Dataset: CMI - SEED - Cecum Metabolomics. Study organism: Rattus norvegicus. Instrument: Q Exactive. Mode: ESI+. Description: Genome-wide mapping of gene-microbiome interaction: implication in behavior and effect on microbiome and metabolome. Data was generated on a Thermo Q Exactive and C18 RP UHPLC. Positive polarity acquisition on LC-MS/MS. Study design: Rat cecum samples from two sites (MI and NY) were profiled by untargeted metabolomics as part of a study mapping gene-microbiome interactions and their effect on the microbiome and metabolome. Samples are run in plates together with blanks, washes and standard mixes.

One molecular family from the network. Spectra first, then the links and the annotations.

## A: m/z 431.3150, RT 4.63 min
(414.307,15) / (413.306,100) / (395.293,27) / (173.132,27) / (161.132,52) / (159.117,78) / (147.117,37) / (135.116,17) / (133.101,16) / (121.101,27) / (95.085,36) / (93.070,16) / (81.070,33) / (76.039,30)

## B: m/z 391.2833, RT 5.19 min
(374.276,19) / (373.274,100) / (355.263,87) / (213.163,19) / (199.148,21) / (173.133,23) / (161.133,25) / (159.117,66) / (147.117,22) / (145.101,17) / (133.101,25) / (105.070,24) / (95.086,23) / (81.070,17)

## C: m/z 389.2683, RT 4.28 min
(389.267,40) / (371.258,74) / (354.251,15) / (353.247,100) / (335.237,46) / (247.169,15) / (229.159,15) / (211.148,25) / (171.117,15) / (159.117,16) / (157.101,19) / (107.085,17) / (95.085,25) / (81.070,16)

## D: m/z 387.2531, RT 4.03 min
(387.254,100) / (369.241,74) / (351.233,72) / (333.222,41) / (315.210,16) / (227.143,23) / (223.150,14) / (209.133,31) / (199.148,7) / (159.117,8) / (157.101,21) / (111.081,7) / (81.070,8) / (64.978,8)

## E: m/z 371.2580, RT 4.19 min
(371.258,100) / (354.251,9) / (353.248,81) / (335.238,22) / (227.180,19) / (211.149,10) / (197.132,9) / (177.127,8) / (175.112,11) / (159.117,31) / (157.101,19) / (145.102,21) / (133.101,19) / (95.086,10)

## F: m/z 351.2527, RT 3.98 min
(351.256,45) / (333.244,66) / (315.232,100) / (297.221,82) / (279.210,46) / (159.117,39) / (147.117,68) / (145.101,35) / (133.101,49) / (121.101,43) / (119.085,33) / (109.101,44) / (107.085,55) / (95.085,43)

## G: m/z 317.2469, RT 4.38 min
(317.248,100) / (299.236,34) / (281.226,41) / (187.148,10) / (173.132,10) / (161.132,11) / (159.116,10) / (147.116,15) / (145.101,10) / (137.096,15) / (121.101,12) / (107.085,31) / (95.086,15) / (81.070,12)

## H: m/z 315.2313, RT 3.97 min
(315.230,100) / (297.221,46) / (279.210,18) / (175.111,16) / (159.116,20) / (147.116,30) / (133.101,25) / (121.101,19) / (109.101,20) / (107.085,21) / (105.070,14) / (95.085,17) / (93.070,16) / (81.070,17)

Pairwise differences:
C to B: +2.015, +H2
D to C: +2.015, +H2
F to B: +40.031, +C3H4
B to A: +40.032, +C3H4
E to B: +20.025, +H4O
G to B: +74.036, +C3H6O2
H to F: +36.021, +H4O2

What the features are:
C: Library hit: 3alpha,6beta,7beta,12alpha-Tetrahydroxy-5beta-cholan-24-oic Acid; C24H40O6; [M+H-2H2O]+; C1CC2(C)C(CC1O)C(O)C(O)C1C2CC(O)C2(C)C(C(C)CCC(=O)O)CCC12. Ambiguous: 2b-Hydroxycholate (CC(CCC(=O)O)C1CCC2C3C(O)CC4CC(O)C(O)CC4(C)C3CC(O)C12C) fits too.
B: Ion formula C24H39O4+; adduct and structure open. Confidence 1.00.
D: Ion formula C24H35O4+; adduct and structure open. Class: Steroids and steroid derivatives. Confidence 1.00.
F: Ion formula C21H35O4+; adduct and structure open.
A: Ion formula C27H43O4+; adduct and structure open.
E: Ion formula C24H35O3+; adduct and structure open. Confidence 1.00.
G: C21H33O2+; most likely C21H32O2 as [M+H]+. No structure assigned. Confidence 0.81.
H: Ion formula C21H31O2+; adduct and structure open. Confidence 1.00.
